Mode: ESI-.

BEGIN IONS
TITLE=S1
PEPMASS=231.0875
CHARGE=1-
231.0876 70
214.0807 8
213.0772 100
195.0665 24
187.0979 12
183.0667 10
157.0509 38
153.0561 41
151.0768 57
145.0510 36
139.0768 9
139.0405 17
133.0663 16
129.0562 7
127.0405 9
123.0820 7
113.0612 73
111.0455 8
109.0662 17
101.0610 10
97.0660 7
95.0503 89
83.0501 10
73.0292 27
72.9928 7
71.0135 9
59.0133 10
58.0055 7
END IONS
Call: Composition C10H15O6-; not identified further. Estimated probability 1.00.
Peak assignments: 59.0133 = C2H3O2-; 71.0135 = C3H3O2-; 72.9928 = C2HO3-; 73.0292 = C3H5O2-; 83.0501 = C5H7O-; 95.0503 = C6H7O-; 97.0660 = C6H9O-; 101.0610 = C5H9O2-; 109.0662 = C7H9O-; 111.0455 = C6H7O2-; 113.0612 = C6H9O2-; 123.0820 = C8H11O-; 127.0405 = C6H7O3-; 129.0562 = C6H9O3-; 133.0663 = C9H9O- (loss of CH6O5); 139.0405 = C7H7O3- (loss of C3H8O3); 139.0768 = C8H11O2- (loss of C2H4O4); 145.0510 = C6H9O4- (loss of C4H6O2); 151.0768 = C9H11O2- (loss of CH4O4); 153.0561 = C8H9O3- (loss of C2H6O3); 157.0509 = C7H9O4- (loss of C3H6O2); 183.0667 = C9H11O4- (loss of CH4O2); 187.0979 = C9H15O4- (loss of CO2); 195.0665 = C10H11O4- (loss of 2 H2O); 213.0772 = C10H13O5- (loss of H2O); 231.0876 = precursor

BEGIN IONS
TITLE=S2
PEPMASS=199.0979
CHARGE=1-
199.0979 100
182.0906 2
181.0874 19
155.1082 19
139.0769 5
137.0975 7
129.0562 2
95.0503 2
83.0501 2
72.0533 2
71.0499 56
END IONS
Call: Composition C10H15O4-; not identified further. May be an in-source fragment. Estimated probability 1.00.
Peak assignments: 71.0499 = C4H7O-; 137.0975 = C9H13O- (loss of CH2O3); 139.0769 = C8H11O2- (loss of C2H4O2); 155.1082 = C9H15O2- (loss of CO2); 181.0874 = C10H13O3- (loss of H2O); 199.0979 = precursor

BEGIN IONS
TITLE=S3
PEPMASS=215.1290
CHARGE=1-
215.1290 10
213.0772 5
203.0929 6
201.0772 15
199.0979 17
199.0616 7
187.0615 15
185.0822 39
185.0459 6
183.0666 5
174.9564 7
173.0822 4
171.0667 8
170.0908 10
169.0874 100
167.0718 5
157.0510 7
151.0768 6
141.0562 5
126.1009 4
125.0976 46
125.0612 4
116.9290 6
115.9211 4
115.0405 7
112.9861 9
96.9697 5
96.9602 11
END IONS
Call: Composition C11H19O4-; not identified further. Estimated probability 0.90.
Peak assignments: 115.0405 = C5H7O3-; 125.0976 = C8H13O- (loss of C3H6O3); 141.0562 = C7H9O3- (loss of C4H10O); 151.0768 = C9H11O2- (loss of C2H8O2); 157.0510 = C7H9O4- (loss of C4H10); 167.0718 = C9H11O3- (loss of C2H8O); 169.0874 = C9H13O3- (loss of C2H6O); 171.0667 = C8H11O4- (loss of C3H8); 173.0822 = C8H13O4- (loss of C3H6); 185.0822 = C9H13O4- (loss of C2H6); 199.0979 = C10H15O4- (loss of CH4); 215.1290 = precursor

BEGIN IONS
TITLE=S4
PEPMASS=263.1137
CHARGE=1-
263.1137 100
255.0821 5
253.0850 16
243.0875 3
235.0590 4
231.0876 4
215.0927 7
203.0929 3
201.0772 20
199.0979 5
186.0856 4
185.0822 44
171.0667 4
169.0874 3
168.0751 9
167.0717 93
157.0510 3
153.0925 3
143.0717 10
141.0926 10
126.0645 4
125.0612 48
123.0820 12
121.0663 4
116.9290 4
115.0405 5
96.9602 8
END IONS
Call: Composition C11H19O7-; not identified further. Estimated probability 0.90.
Peak assignments: 115.0405 = C5H7O3-; 121.0663 = C8H9O-; 123.0820 = C8H11O-; 141.0926 = C8H13O2-; 143.0717 = C7H11O3-; 167.0717 = C9H11O3- (loss of C2H8O4); 171.0667 = C8H11O4- (loss of C3H8O3); 185.0822 = C9H13O4- (loss of C2H6O3); 199.0979 = C10H15O4- (loss of CH2O2 + H2O); 201.0772 = C9H13O5- (loss of C2H6O2); 215.0927 = C10H15O5- (loss of CH4O2); 263.1137 = precursor

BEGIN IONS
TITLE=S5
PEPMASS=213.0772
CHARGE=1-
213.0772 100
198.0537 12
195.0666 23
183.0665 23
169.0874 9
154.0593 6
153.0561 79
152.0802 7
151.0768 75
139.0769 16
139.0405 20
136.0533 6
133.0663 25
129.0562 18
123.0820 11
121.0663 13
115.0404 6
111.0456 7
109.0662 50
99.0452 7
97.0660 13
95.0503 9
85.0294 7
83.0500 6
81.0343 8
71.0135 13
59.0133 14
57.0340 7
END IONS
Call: Composition C10H13O5-; not identified further. Estimated probability 0.99.
Peak assignments: 57.0340 = C3H5O-; 59.0133 = C2H3O2-; 71.0135 = C3H3O2-; 81.0343 = C5H5O-; 83.0500 = C5H7O-; 85.0294 = C4H5O2-; 95.0503 = C6H7O-; 97.0660 = C6H9O-; 99.0452 = C5H7O2-; 109.0662 = C7H9O-; 111.0456 = C6H7O2-; 115.0404 = C5H7O3- (loss of C5H6O2); 121.0663 = C8H9O- (loss of C2H4O4); 123.0820 = C8H11O- (loss of C2H2O4); 129.0562 = C6H9O3- (loss of C4H4O2); 133.0663 = C9H9O- (loss of CH4O4); 139.0405 = C7H7O3- (loss of C3H6O2); 139.0769 = C8H11O2- (loss of C2H2O3); 151.0768 = C9H11O2- (loss of CH2O3); 153.0561 = C8H9O3- (loss of C2H4O2); 169.0874 = C9H13O3- (loss of CO2); 183.0665 = C9H11O4- (loss of CH2O); 195.0666 = C10H11O4- (loss of H2O); 198.0537 = C9H10O5-•; 213.0772 = precursor

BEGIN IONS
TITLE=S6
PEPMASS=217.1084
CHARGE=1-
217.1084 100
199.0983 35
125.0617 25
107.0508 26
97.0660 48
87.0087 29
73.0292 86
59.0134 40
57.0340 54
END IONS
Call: Composition C10H17O5-; not identified further. Estimated probability 1.00.
Peak assignments: 57.0340 = C3H5O-; 59.0134 = C2H3O2-; 73.0292 = C3H5O2-; 87.0087 = C3H3O3-; 97.0660 = C6H9O-; 107.0508 = C7H7O-; 199.0983 = C10H15O4- (loss of H2O); 217.1084 = precursor

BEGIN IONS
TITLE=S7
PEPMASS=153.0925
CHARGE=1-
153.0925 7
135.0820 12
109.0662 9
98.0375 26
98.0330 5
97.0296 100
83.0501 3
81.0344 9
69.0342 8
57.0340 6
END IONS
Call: Ion C9H13O2-, likely [M-H]- of C9H14O2; structure open. Estimated probability 0.97.
Candidates for C9H14O2 [M-H]-, with the chance of each: 0.12 CC=CCC1(O)CCCC1=O (in silico); 0.07 nona-1,4,8-triene-3,5-diol, C=CCCC(O)=CC(O)C=C; 0.03 CC=CCC1(O)C=C(O)CC1 (in silico); 0.03 CC=CCC1CC(=O)CC1O (in silico); 0.75 something else
Peak assignments: 57.0340 = C3H5O- (loss of C6H8O); 69.0342 = C4H5O- (loss of C5H8O); 81.0344 = C5H5O- (loss of C4H8O); 97.0296 = C5H5O2- (loss of C4H8); 109.0662 = C7H9O- (loss of C2H4O); 135.0820 = C9H11O- (loss of H2O); 153.0925 = precursor

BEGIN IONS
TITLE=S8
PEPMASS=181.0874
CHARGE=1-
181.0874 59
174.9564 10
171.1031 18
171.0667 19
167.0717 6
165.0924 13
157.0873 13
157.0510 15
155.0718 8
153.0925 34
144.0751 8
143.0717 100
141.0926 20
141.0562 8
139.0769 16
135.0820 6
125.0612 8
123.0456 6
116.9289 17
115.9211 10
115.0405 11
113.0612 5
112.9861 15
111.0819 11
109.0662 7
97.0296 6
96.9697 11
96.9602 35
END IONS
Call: Composition C10H13O3-; not identified further. Estimated probability 0.93.
Peak assignments: 97.0296 = C5H5O2- (loss of C5H8O); 109.0662 = C7H9O- (loss of C3H4O2); 111.0819 = C7H11O- (loss of C3H2O2); 113.0612 = C6H9O2- (loss of C4H4O); 115.0405 = C5H7O3- (loss of C5H6); 123.0456 = C7H7O2- (loss of C3H6O); 135.0820 = C9H11O- (loss of CH2O2); 139.0769 = C8H11O2- (loss of C2H2O); 141.0562 = C7H9O3- (loss of C3H4); 143.0717 = C7H11O3- (loss of C3H2); 153.0925 = C9H13O2- (loss of CO); 155.0718 = C8H11O3- (loss of C2H2); 167.0717 = C9H11O3- (loss of CH2); 181.0874 = precursor

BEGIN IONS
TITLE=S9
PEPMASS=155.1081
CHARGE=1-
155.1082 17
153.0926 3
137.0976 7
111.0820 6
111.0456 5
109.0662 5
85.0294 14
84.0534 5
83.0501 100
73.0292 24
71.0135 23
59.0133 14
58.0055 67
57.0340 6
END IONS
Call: Ion C9H15O2-, likely [M-H]- of C9H16O2; structure open. Estimated probability 0.96.
Candidates for C9H16O2 [M-H]-, with the chance of each: 0.27 2-hydroxy-2,6-dimethylhept-5-enal, CC(C)=CCCC(C)(O)C=O; 0.73 something else
Peak assignments: 57.0340 = C3H5O- (loss of C6H10O); 59.0133 = C2H3O2- (loss of C7H12); 71.0135 = C3H3O2- (loss of C6H12); 73.0292 = C3H5O2- (loss of C6H10); 83.0501 = C5H7O- (loss of C4H8O); 85.0294 = C4H5O2- (loss of C5H10); 109.0662 = C7H9O- (loss of C2H6O); 111.0456 = C6H7O2- (loss of C3H8); 111.0820 = C7H11O- (loss of C2H4O); 137.0976 = C9H13O- (loss of H2O); 155.1082 = precursor

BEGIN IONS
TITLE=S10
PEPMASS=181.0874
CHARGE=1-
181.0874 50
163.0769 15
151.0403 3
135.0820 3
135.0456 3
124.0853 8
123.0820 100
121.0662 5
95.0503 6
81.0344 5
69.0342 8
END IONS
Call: Composition C10H13O3-; not identified further. Estimated probability 0.99.
Peak assignments: 69.0342 = C4H5O-; 81.0344 = C5H5O-; 95.0503 = C6H7O- (loss of C4H6O2); 121.0662 = C8H9O- (loss of C2H4O2); 123.0820 = C8H11O- (loss of C2H2O2); 163.0769 = C10H11O2- (loss of H2O); 181.0874 = precursor

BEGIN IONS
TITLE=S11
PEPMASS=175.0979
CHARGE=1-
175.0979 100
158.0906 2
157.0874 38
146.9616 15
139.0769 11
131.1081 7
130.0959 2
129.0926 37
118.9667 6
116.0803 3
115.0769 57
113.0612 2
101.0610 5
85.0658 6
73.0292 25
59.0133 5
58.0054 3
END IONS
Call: Composition C8H15O4-; not identified further. Estimated probability 1.00.
Peak assignments: 59.0133 = C2H3O2-; 73.0292 = C3H5O2-; 85.0658 = C5H9O- (loss of C3H6O3); 101.0610 = C5H9O2- (loss of C3H6O2); 115.0769 = C6H11O2- (loss of C2H4O2); 129.0926 = C7H13O2- (loss of CH2O2); 131.1081 = C7H15O2- (loss of CO2); 139.0769 = C8H11O2- (loss of 2 H2O); 157.0874 = C8H13O3- (loss of H2O); 175.0979 = precursor

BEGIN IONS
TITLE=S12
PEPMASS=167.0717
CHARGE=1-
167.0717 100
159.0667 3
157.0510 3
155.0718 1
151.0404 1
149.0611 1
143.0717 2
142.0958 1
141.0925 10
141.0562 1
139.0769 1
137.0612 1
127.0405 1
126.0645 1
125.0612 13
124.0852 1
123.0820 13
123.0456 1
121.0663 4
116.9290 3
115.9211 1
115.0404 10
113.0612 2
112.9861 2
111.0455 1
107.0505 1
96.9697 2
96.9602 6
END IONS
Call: Composition C9H11O3-; not identified further. Estimated probability 0.98.
Peak assignments: 107.0505 = C7H7O- (loss of C2H4O2); 111.0455 = C6H7O2- (loss of C3H4O); 113.0612 = C6H9O2- (loss of C3H2O); 115.0404 = C5H7O3- (loss of C4H4); 121.0663 = C8H9O- (loss of CH2O2); 123.0456 = C7H7O2- (loss of C2H4O); 123.0820 = C8H11O- (loss of CO2); 127.0405 = C6H7O3- (loss of C3H4); 137.0612 = C8H9O2- (loss of CH2O); 139.0769 = C8H11O2- (loss of CO); 141.0562 = C7H9O3- (loss of C2H2); 149.0611 = C9H9O2- (loss of H2O); 151.0404 = C8H7O3- (loss of CH4); 167.0717 = precursor

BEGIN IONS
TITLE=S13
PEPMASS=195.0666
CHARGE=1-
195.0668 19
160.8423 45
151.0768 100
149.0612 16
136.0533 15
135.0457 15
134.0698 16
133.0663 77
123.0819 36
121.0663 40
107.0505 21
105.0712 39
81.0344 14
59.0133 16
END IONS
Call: Composition C10H11O4-; not identified further. Estimated probability 0.99.
Peak assignments: 59.0133 = C2H3O2-; 81.0344 = C5H5O-; 105.0712 = C8H9- (loss of C2H2O4); 107.0505 = C7H7O- (loss of C3H4O3); 121.0663 = C8H9O- (loss of C2H2O3); 123.0819 = C8H11O- (loss of C2O3); 133.0663 = C9H9O- (loss of CH2O3); 135.0457 = C8H7O2- (loss of C2H4O2); 136.0533 = C8H8O2-•; 149.0612 = C9H9O2- (loss of CH2O2); 151.0768 = C9H11O2- (loss of CO2); 195.0668 = precursor

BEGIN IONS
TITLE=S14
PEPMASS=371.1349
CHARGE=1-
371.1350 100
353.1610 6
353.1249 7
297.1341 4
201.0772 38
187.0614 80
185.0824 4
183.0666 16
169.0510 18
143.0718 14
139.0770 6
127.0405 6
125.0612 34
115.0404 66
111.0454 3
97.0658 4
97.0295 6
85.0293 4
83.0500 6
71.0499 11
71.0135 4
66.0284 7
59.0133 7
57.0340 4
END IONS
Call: Composition C17H23O9-; not identified further. Estimated probability 0.92.
Peak assignments: 57.0340 = C3H5O-; 59.0133 = C2H3O2-; 71.0135 = C3H3O2-; 71.0499 = C4H7O-; 83.0500 = C5H7O-; 85.0293 = C4H5O2-; 97.0295 = C5H5O2-; 97.0658 = C6H9O-; 111.0454 = C6H7O2-; 115.0404 = C5H7O3-; 127.0405 = C6H7O3-; 139.0770 = C8H11O2-; 143.0718 = C7H11O3-; 169.0510 = C8H9O4-; 183.0666 = C9H11O4-; 185.0824 = C9H13O4-; 187.0614 = C8H11O5-; 201.0772 = C9H13O5-; 297.1341 = C15H21O6- (loss of C2H2O3); 353.1249 = C17H21O8- (loss of H2O); 371.1350 = precursor

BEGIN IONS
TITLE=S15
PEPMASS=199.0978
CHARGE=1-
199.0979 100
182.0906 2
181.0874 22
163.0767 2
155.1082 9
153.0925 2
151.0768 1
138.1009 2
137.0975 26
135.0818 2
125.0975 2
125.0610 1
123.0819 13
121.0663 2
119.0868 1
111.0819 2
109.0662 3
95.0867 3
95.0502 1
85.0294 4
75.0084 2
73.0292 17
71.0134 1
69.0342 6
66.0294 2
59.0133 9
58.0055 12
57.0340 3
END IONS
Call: Composition C10H15O4-; not identified further. Estimated probability 1.00.
Peak assignments: 57.0340 = C3H5O-; 59.0133 = C2H3O2-; 69.0342 = C4H5O-; 71.0134 = C3H3O2-; 73.0292 = C3H5O2-; 75.0084 = C2H3O3-; 85.0294 = C4H5O2-; 95.0502 = C6H7O-; 95.0867 = C7H11-; 109.0662 = C7H9O- (loss of C3H6O3); 111.0819 = C7H11O- (loss of C3H4O3); 119.0868 = C9H11- (loss of CH4O4); 121.0663 = C8H9O- (loss of C2H6O3); 123.0819 = C8H11O- (loss of C2H4O3); 125.0975 = C8H13O- (loss of C2H2O3); 135.0818 = C9H11O- (loss of CH2O2 + H2O); 137.0975 = C9H13O- (loss of CH2O3); 151.0768 = C9H11O2- (loss of CH4O2); 153.0925 = C9H13O2- (loss of CH2O2); 155.1082 = C9H15O2- (loss of CO2); 163.0767 = C10H11O2- (loss of 2 H2O); 181.0874 = C10H13O3- (loss of H2O); 199.0979 = precursor

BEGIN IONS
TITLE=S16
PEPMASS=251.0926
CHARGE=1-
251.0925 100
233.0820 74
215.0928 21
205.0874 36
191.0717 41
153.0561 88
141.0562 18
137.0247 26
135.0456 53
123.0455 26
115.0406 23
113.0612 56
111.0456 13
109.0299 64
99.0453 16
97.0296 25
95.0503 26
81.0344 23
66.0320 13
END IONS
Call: Composition C13H15O5-; not identified further. Estimated probability 0.99.
Peak assignments: 81.0344 = C5H5O-; 95.0503 = C6H7O-; 97.0296 = C5H5O2-; 99.0453 = C5H7O2-; 109.0299 = C6H5O2-; 111.0456 = C6H7O2-; 113.0612 = C6H9O2-; 115.0406 = C5H7O3-; 123.0455 = C7H7O2-; 135.0456 = C8H7O2-; 137.0247 = C7H5O3-; 141.0562 = C7H9O3-; 153.0561 = C8H9O3- (loss of C5H6O2); 191.0717 = C11H11O3- (loss of C2H4O2); 205.0874 = C12H13O3- (loss of CH2O2); 233.0820 = C13H13O4- (loss of H2O); 251.0925 = precursor

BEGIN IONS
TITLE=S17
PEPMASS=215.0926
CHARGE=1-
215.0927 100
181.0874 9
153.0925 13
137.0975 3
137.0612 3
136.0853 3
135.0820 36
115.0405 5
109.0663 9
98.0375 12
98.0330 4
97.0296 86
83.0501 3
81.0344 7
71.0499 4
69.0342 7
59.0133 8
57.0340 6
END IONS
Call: Composition C10H15O5-; not identified further. Estimated probability 0.97.
Peak assignments: 57.0340 = C3H5O-; 59.0133 = C2H3O2-; 69.0342 = C4H5O-; 71.0499 = C4H7O-; 81.0344 = C5H5O-; 97.0296 = C5H5O2-; 109.0663 = C7H9O-; 115.0405 = C5H7O3-; 135.0820 = C9H11O- (loss of CH4O4); 153.0925 = C9H13O2- (loss of CH2O3); 215.0927 = precursor

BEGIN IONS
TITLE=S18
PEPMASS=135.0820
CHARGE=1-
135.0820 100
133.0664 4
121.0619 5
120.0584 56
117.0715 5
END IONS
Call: Ion C9H11O-, likely [M-H]- of C9H12O; structure open. Estimated probability 0.91.
Candidates for C9H12O [M-H]-, with the chance of each: 0.13 2,3,6-Trimethylphenol, Cc1ccc(C)c(O)c1C; 0.08 3-ethyl-5-methylphenol, CCc1cc(C)cc(O)c1; 0.04 2-Ethyl-6-methylphenol, CCc1cccc(C)c1O; 0.75 something else
Peak assignments: 117.0715 = C9H9- (loss of H2O); 120.0584 = C8H8O-•; 135.0820 = precursor

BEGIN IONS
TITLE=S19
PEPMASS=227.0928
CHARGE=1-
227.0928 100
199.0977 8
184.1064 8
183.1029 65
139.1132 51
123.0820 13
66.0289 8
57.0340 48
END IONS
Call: Ion C11H15O5-, likely [M-H]- of C11H16O5; structure open. Estimated probability 0.98.
Peak assignments: 57.0340 = C3H5O-; 123.0820 = C8H11O-; 139.1132 = C9H15O- (loss of C2O4); 183.1029 = C10H15O3- (loss of CO2); 199.0977 = C10H15O4- (loss of CO); 227.0928 = precursor

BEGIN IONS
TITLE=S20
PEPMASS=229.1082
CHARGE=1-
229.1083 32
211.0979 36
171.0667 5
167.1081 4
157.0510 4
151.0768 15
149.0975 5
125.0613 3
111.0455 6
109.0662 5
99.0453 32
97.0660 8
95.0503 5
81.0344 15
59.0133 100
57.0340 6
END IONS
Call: Composition C11H17O5-; not identified further. Estimated probability 0.97.
Peak assignments: 57.0340 = C3H5O-; 59.0133 = C2H3O2-; 81.0344 = C5H5O-; 95.0503 = C6H7O-; 97.0660 = C6H9O-; 99.0453 = C5H7O2-; 109.0662 = C7H9O-; 111.0455 = C6H7O2-; 149.0975 = C10H13O- (loss of CH4O4); 151.0768 = C9H11O2- (loss of C2H6O3); 167.1081 = C10H15O2- (loss of CH2O3); 171.0667 = C8H11O4- (loss of C3H6O); 211.0979 = C11H15O4- (loss of H2O); 229.1083 = precursor

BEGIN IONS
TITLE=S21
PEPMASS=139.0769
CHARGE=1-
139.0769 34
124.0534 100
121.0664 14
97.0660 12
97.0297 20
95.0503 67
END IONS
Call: Ion C8H11O2-, likely [M-H]- of C8H12O2; structure open. Likely class: Organooxygen compounds. Estimated probability 0.93.
Peak assignments: 95.0503 = C6H7O- (loss of C2H4O); 97.0297 = C5H5O2- (loss of C3H6); 97.0660 = C6H9O- (loss of C2H2O); 121.0664 = C8H9O- (loss of H2O); 124.0534 = C7H8O2-•; 139.0769 = precursor

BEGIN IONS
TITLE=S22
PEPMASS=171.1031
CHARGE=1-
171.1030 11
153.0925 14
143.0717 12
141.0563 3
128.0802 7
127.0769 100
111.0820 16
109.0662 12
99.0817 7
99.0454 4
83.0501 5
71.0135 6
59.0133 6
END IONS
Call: Composition C9H15O3-; not identified further. Another ion of the same compound would help confirm this. Estimated probability 0.94.
Peak assignments: 59.0133 = C2H3O2-; 71.0135 = C3H3O2-; 83.0501 = C5H7O- (loss of C4H8O2); 99.0817 = C6H11O- (loss of C3H4O2); 109.0662 = C7H9O- (loss of C2H6O2); 111.0820 = C7H11O- (loss of C2H4O2); 127.0769 = C7H11O2- (loss of C2H4O); 143.0717 = C7H11O3- (loss of C2H4); 153.0925 = C9H13O2- (loss of H2O); 171.1030 = precursor
